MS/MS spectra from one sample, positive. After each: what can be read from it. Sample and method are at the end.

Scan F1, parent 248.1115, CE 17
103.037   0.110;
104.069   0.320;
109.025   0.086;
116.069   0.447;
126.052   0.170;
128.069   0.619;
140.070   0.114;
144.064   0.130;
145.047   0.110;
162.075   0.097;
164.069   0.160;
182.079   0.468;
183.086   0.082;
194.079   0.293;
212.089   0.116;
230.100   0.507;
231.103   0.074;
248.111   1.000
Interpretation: Assigned ions: 230.100 C10H16NO5+, 194.079 C10H12NO3+, 182.079 C9H12NO3+, 128.069 C6H10NO2+, 116.069 C5H10NO2+, 104.069 C4H10NO2+. Best ion formula, uncertain: C10H18NO6+. Eluted at 7.7 min.

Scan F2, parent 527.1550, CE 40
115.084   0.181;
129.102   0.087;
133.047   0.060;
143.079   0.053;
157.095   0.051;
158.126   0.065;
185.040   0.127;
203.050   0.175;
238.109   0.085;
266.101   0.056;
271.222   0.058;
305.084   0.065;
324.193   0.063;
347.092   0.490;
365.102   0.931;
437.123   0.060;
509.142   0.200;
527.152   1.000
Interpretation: Ion formula C18H32NaO16+; adduct and structure open. Likely class: Organooxygen compounds. Eluted at 7.7 min.

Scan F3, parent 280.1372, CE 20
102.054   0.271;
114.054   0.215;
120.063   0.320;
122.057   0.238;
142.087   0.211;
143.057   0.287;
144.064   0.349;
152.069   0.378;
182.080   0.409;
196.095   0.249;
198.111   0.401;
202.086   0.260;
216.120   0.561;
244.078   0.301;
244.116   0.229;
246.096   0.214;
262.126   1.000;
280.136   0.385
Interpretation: Assigned ions: 262.126 C11H20NO6+, 216.120 C10H18NO4+. Best ion formula, uncertain: C11H22NO7+. Eluted at 8.1 min.

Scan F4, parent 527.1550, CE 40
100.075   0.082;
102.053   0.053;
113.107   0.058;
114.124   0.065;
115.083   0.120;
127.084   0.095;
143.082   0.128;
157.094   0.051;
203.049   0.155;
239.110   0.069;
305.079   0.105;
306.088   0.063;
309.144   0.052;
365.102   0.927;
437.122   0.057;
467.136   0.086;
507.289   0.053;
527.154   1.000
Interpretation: Peaks explained: 467.136 C18H27O14+, 365.102 C12H22NaO11+, 239.110 C9H19O7+. Ion formula C18H32NaO16+; adduct and structure open. Likely class: Organooxygen compounds. Eluted at 8.2 min.

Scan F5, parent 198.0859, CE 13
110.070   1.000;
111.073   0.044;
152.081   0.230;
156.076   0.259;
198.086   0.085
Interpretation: Neutral losses: C2H2O (ketene) to 156.076, CH2O2 (formic acid (or H2O + CO)) to 152.081. Diagnostic: 110.070 histidine immonium. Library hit: N-Acetylhistidine; C8H11N3O3; [M+H]+; CC(=O)NC(Cc1cnc[nH]1)C(=O)O. (Organic acids and derivatives / Carboxylic acids and derivatives). Eluted at 8.4 min.

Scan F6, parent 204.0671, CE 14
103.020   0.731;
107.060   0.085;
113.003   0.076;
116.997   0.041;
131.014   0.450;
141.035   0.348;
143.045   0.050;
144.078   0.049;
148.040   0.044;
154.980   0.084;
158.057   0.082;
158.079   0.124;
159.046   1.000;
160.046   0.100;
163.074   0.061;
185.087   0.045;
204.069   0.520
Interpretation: No confident match or formula. Eluted at 8.7 min.

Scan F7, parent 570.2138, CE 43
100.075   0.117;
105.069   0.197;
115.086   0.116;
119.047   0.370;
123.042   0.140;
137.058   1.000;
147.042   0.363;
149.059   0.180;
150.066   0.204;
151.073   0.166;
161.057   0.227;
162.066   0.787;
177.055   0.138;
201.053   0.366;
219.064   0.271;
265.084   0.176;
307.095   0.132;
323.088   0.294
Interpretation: Main product ions: 137.058 C8H9O2+, 119.047 C8H7O+. C26H36NO13+; most likely C26H32O13 as [M+NH4]+. No structure assigned. Eluted at 10.2 min.

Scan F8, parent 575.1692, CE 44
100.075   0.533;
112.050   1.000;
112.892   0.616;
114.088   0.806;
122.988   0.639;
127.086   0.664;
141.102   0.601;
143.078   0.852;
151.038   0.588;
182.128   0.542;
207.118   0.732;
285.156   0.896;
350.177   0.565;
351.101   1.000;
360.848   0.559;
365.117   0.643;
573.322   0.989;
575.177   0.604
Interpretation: No annotation. Eluted at 10.3 min.

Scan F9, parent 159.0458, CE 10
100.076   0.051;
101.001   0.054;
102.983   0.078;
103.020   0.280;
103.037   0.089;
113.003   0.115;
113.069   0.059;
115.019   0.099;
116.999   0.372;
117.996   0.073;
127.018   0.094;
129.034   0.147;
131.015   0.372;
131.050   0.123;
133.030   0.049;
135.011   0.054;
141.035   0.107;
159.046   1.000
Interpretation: Ion formula C7H11O2S+; adduct and structure open. May be an in-source fragment. Eluted at 10.9 min.

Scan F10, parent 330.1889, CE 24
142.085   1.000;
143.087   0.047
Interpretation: Ion formula C16H28NO6+; adduct and structure open. Eluted at 10.9 min.

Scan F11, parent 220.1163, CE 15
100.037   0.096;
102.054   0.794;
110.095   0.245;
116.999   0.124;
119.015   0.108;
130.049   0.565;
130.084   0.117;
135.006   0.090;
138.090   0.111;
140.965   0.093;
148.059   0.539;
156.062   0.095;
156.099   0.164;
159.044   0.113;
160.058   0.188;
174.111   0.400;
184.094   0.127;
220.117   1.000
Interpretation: Fragments: 130.049 C5H8NO3+, 102.054 C4H8NO2+. C9H18NO5+; most likely C9H17NO5 as [M+H]+. No structure assigned. Likely class: Carboxylic acids and derivatives. Eluted at 12.0 min.
Structure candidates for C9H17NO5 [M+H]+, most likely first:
  CCC(CO)NC(CCC(=O)O)C(=O)O (in silico) 0.07
  CC(O)C(C)NC(CCC(=O)O)C(=O)O (in silico) 0.04
  not listed 0.89

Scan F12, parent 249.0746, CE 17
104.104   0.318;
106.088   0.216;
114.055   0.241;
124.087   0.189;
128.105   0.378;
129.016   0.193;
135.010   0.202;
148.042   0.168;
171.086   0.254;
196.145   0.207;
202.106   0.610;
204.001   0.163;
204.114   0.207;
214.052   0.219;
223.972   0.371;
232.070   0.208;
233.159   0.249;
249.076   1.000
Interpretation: Unknown. Eluted at 13.5 min.

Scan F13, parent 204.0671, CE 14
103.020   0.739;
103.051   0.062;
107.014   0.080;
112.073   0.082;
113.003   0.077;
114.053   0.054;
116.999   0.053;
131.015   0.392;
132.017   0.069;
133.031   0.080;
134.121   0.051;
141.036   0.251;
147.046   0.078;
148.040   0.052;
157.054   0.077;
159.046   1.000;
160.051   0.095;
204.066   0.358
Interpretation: Unassigned. Eluted at 16.3 min.

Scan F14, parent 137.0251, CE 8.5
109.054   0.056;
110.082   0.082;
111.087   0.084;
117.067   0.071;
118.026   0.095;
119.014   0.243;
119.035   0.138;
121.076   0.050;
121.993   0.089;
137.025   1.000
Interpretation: No confident match or formula. Eluted at 16.6 min.

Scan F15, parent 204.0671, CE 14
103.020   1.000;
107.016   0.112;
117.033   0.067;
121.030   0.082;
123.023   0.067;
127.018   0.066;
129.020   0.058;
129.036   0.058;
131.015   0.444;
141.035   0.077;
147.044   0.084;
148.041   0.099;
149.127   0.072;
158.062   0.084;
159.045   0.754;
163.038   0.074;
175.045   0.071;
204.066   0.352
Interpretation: Unknown. Eluted at 16.9 min.

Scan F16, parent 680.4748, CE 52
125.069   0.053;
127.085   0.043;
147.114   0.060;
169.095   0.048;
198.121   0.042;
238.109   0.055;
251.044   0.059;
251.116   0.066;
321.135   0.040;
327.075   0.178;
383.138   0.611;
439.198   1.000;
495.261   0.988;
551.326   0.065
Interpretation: Ion formula C42H67NO4P+; adduct and structure open. This ion alone may not settle the call. Eluted at 17.0 min.

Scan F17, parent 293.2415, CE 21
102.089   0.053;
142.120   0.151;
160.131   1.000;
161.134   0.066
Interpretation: Fragment formulas: 160.131 C8H18NO2+, 142.120 C8H16NO+, 102.089 C5H12NO+. [M+H]+ of C14H32N2O4: Edetol, CC(O)CN(CCN(CC(C)O)CC(C)O)CC(C)O, or an isomer much like it. Likely class: Organonitrogen compounds. Eluted at 17.3 min.
Structure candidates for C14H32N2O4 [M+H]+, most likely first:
  Edetol, CC(O)CN(CCN(CC(C)O)CC(C)O)CC(C)O 0.46
  not listed 0.54

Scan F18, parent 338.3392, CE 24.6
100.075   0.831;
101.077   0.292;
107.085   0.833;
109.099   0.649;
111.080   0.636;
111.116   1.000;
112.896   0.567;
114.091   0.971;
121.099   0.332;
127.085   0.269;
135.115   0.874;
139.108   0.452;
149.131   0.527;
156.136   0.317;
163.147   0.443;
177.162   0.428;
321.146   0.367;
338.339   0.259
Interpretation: Peaks explained: 135.115 C10H15+, 114.091 C6H12NO+, 111.116 C8H15+, 107.085 C8H11+. Ion formula C22H44NO+; adduct and structure open. Eluted at 20.3 min.

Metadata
Source: Homo sapiens
MS platform: Agilent 6550 QTOF
Run details: method: HILIC positive mode; clinical group: unexplained infertility; material: follicular fluid; fertility status: UI; sample source: Follicular fluid
Project: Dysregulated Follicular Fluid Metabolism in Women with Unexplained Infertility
